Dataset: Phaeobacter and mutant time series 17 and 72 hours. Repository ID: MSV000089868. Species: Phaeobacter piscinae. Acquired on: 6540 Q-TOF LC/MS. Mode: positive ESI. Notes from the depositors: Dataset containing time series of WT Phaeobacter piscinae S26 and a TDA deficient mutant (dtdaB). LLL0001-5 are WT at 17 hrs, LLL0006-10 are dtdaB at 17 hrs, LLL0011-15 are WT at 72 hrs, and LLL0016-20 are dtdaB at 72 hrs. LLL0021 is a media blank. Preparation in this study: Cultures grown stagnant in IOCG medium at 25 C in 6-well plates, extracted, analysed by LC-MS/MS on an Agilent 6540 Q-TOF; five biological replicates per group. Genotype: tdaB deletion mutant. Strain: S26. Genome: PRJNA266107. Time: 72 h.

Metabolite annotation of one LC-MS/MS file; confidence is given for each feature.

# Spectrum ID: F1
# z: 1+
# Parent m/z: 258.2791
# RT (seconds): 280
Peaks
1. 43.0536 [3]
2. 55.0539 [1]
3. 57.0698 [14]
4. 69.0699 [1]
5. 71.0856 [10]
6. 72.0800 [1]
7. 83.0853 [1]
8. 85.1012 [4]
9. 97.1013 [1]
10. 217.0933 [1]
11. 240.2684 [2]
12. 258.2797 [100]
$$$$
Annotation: C16H36NO+; most likely C16H35NO as [M+H]+. No structure assigned. Confidence 0.97.
Peak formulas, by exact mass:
- 43.0536: C3H7+
- 55.0539: C4H7+
- 57.0698: C4H9+
- 69.0699: C5H9+
- 71.0856: C5H11+
- 83.0853: C6H11+
- 85.1012: C6H13+
- 97.1013: C7H13+
- 240.2684: C16H34N+ (H2O lost)
- 258.2797: C16H36NO+ (precursor)

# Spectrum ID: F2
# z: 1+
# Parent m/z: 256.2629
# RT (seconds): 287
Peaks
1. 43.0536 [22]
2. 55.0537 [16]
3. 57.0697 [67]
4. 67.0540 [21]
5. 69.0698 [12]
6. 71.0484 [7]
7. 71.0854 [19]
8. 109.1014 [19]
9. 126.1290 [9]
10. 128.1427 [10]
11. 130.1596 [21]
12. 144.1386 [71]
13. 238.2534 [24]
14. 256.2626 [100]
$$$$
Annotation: C16H34NO+; most likely C16H33NO as [M+H]+. No structure assigned. Confidence 0.95.
Peak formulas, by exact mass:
- 43.0536: C3H7+
- 55.0537: C4H7+
- 57.0697: C4H9+
- 67.0540: C5H7+
- 69.0698: C5H9+
- 71.0484: C4H7O+
- 71.0854: C5H11+
- 109.1014: C8H13+
- 128.1427: C8H18N+
- 130.1596: C8H20N+
- 144.1386: C8H18NO+
- 238.2534: C16H32N+ (H2O lost)
- 256.2626: C16H34NO+ (precursor)

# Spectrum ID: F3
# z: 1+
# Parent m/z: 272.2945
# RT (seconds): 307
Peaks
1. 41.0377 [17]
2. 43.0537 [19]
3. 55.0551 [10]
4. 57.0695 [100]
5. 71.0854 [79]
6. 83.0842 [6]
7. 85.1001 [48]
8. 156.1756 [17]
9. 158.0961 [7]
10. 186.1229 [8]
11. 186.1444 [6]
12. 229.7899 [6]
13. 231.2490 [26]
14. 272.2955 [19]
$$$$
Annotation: C17H38NO+; most likely C17H37NO as [M+H]+. No structure assigned. Confidence 0.92.
Peak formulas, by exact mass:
- 41.0377: C3H5+
- 43.0537: C3H7+
- 55.0551: C4H7+
- 57.0695: C4H9+
- 71.0854: C5H11+
- 85.1001: C6H13+
- 156.1756: C10H22N+
- 272.2955: C17H38NO+ (precursor)
Ranked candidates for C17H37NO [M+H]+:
- 0.12 CCCCCCCCCCCCCCCCCON (in silico)
- 0.11 N-heptadecylhydroxylamine, CCCCCCCCCCCCCCCCCNO
- 0.04 N-heptadecan-2-ylhydroxylamine, CCCCCCCCCCCCCCCC(C)NO
- 0.73 none of these

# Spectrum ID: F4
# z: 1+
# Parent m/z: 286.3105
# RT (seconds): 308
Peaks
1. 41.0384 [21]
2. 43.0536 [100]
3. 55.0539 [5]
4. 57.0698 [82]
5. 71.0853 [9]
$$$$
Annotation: Ion formula C18H40NO+; adduct and structure open. Confidence 0.93.
Peak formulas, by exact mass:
- 41.0384: C3H5+
- 43.0536: C3H7+
- 55.0539: C4H7+
- 57.0698: C4H9+
- 71.0853: C5H11+

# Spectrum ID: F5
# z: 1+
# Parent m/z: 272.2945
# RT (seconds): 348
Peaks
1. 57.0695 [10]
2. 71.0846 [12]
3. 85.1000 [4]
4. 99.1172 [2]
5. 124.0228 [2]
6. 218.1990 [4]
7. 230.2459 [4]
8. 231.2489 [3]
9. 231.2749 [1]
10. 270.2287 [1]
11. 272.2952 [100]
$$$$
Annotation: Ion formula C17H38NO+; adduct and structure open. Confidence 1.00.
Peak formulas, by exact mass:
- 57.0695: C4H9+
- 71.0846: C5H11+
- 85.1000: C6H13+
- 99.1172: C7H15+
- 230.2459: C14H32NO+ (C3H6 lost)
- 272.2952: C17H38NO+ (precursor)

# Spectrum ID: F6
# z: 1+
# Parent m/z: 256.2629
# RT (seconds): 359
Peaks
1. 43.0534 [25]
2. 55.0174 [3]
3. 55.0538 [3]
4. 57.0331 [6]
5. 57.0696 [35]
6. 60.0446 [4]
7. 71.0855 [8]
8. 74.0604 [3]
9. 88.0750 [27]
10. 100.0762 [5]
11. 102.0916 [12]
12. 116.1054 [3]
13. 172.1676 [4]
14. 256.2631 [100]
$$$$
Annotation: C16H34NO+; most likely C16H33NO as [M+H]+. No structure assigned. Confidence 0.93.
Peak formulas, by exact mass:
- 43.0534: C3H7+
- 55.0174: C3H3O+
- 55.0538: C4H7+
- 57.0331: C3H5O+
- 57.0696: C4H9+
- 60.0446: C2H6NO+
- 71.0855: C5H11+
- 74.0604: C3H8NO+
- 88.0750: C4H10NO+
- 100.0762: C5H10NO+
- 102.0916: C5H12NO+
- 256.2631: C16H34NO+ (precursor)

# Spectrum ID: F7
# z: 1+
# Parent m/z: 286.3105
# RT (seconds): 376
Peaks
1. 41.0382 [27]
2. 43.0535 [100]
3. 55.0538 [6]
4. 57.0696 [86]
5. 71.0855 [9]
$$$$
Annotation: Ion formula C18H40NO+; adduct and structure open. Confidence 0.93.
Peak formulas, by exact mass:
- 41.0382: C3H5+
- 43.0535: C3H7+
- 55.0538: C4H7+
- 57.0696: C4H9+
- 71.0855: C5H11+
